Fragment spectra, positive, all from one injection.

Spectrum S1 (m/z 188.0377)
strong (>30%): 142.0323 [C6H8NOS+ (CH2O2 lost)] 100.0216 [C4H6NS+ (C3H4O3 lost)] 146.0272 [C5H8NO2S+ (C2H2O lost)] 86.0966
medium (5-30%): 132.1022 55.9349 181.9514 188.0376 [C7H10NO3S+ (precursor)] 123.9456 72.0811 [C4H10N+] 163.9400 143.1182 70.0655 [C4H8N+] 105.9349 90.9475 88.0218 [C3H6NS+] 146.9618 164.9850 128.9511 119.9753 [C2H2NO3S+ (C5H8 lost)] 135.9454 153.9562 132.0113 [C4H6NO2S+ (C3H4O lost)] 129.1024 114.0374 [C5H8NS+ (C2H2O3 lost)] 84.0809 [C5H10N+] 113.0000
weak (<5%): 113.9639 [C3NO2S+ (C4H10O lost)]
Assignment: Ion formula C7H10NO3S+; adduct and structure open. Another ion of the same compound would help confirm this. Eluted at 42 s.

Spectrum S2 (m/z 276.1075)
strong (>30%): 102.0914 [C5H12NO+] 276.1075 [C11H18NO7+ (precursor)]
medium (5-30%): 246.0972 [C10H16NO6+ (CH2O lost)] 60.0812 [C3H10N+] 199.0238 [C8H7O6+ (C3H11NO lost)] 84.0809 [C5H10N+] 84.0445 [C4H6NO+] 217.0346 [C8H9O7+ (C3H9N lost)]
weak (<5%): 130.0499 [C5H8NO3+] 130.0864 [C6H12NO2+] 147.1128 104.1070 153.0182
Assignment: Tentative composition C11H18NO7+. Another ion of the same compound would help confirm this. Eluted at 18 s.

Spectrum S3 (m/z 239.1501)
strong (>30%): 180.0769 [C8H10N3O2+ (C3H9N lost)] 239.1505 [C11H19N4O2+ (precursor)] 134.0714 [C7H8N3+] 60.0813 [C3H10N+]
medium (5-30%): 107.0604 [C6H7N2+] 180.9040 136.0871 [C7H10N3+] 195.0030 112.8959 152.0820 [C7H10N3O+ (C4H9NO lost)]
weak (<5%): 119.0604 [C7H7N2+]
Assignment: Ion formula C11H19N4O2+; adduct and structure open. Eluted at 14 s.

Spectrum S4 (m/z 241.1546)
strong (>30%): 241.1549 [C12H21N2O3+ (precursor)]
medium (5-30%): 70.0655 [C4H8N+] 86.0966 [C5H12N+]
weak (<5%): 84.0810 [C5H10N+] 151.9837 120.0115 58.0656 [C3H8N+] 175.1192 196.0969 [C10H14NO3+ (C2H7N lost)] 110.0714 137.0792 128.1072 [C7H14NO+] 128.0455 120.0809 [C8H10N+] 136.0757 [C8H10NO+] 183.0854 122.0272 129.1022 [C6H13N2O+] 84.0446 [C4H6NO+] 185.1164 [C10H17O3+ (C2H4N2 lost)] 72.0812 [C4H10N+] 130.0864 [C6H12NO2+] 172.9530 200.9851 166.0583 218.9950 74.0238 [C2H4NO2+] 113.9637
Assignment: Ion formula C12H21N2O3+; adduct and structure open. Eluted at 26 s.

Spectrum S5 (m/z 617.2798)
strong (>30%): 342.1302 [C14H20N3O7+] 187.1079 [C8H15N2O3+] 70.0654 [C4H8N+] 102.0553 [C4H8NO2+]
medium (5-30%): 413.1655 213.0876 195.0770 [C9H11N2O3+] 215.1391 [C10H19N2O3+] 130.0500 [C5H8NO3+] 129.1017 [C6H13N2O+] 241.0824 [C10H13N2O5+] 324.1217 84.0450 [C4H6NO+] 426.0712 543.6177 359.9692 169.0634 66.9085 160.8457 62.9466
weak (<5%): 60.0411 56.0339
Assignment: Likely formula C25H40N6O12 ([M+H]+, ion C25H41N6O12+). Likely class: Polypeptides. Eluted at 45 s.
Structure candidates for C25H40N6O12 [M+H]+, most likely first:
- CC(=O)NC(CO)C(=O)NC(CCC(=O)O)C(=O)NC(C(=O)NC(C)C(=O)N1CCCC1C(=O)NC(C)C(=O)O)C(C)O (in silico) (0.12)
- something else (0.88)

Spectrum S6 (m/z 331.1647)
strong (>30%): 120.0809 [C8H10N+] 166.0865 [C9H12NO2+]
medium (5-30%): 70.0655 [C4H8N+] 86.0965 [C5H12N+]
weak (<5%): 72.0810 [C4H10N+] 121.0842 84.0809 [C5H10N+] 129.1023 167.0908 116.0708
Assignment: Ion formula C18H23N2O4+; adduct and structure open. Likely class: Carboxylic acids and derivatives. Eluted at 30 s.

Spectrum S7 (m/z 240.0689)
strong (>30%): 151.0213 [C8H7OS+ (C3H7NO2 lost)]
medium (5-30%): 136.0757 [C8H10NO+] 240.0682 [C11H14NO3S+ (precursor)] 135.0678 89.0597
weak (<5%): 107.0492 152.0247 91.0543 120.0809 194.0637 70.0655
Assignment: Likely formula C11H13NO3S ([M+H]+, ion C11H14NO3S+). Likely class: Carboxylic acids and derivatives. Eluted at 44 s.
Structure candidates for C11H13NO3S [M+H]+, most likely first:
- O=C(O)C1CSC(Cc2ccc(O)cc2)N1 (in silico) (0.17)
- something else (0.83)

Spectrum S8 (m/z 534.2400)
strong (>30%): 201.1235 [C9H17N2O3+] 145.0974 [C6H13N2O2+] 173.0924 [C7H13N2O3+] 229.1187 [C10H17N2O4+] 86.0966 [C5H12N+] 417.2460 [C19H35N3O7+•]
medium (5-30%): 312.1554 [C14H22N3O5+] 330.1652 [C14H24N3O6+] 74.0604 [C3H8NO+] 306.1291 [C11H20N3O7+] 70.0655 [C4H8N+] 383.1922 205.0821 [C7H13N2O5+] 84.0447 [C4H6NO+] 101.0711 [C4H9N2O+] 118.0864 [C5H12NO2+] 129.1024 [C6H13N2O+] 159.0920 [C10H11N2+] 156.1023 [C8H14NO2+] 175.1193 [C6H15N4O2+] 155.0816 [C7H11N2O2+] 183.1131 [C9H15N2O2+] 141.1024 [C7H13N2O+] 84.0811 [C5H10N+] 134.0447 [C4H8NO4+]
weak (<5%): 72.0811 88.0396 187.0721
Assignment: Likely formula C21H35N5O11 ([M+H]+, ion C21H36N5O11+). Likely class: Carboxylic acids and derivatives. Eluted at 38 s.
Structure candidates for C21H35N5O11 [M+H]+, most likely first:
- CCC(C)C(NC(=O)C(N)CC(=O)O)C(=O)NC(C(=O)NC(C)C(=O)NC(CC(=O)O)C(=O)O)C(C)O (in silico) (0.17)
- CC(C)CC(NC(=O)C(N)CC(=O)O)C(=O)NC(C(=O)NC(C)C(=O)NC(CC(=O)O)C(=O)O)C(C)O (0.06)
- something else (0.77)
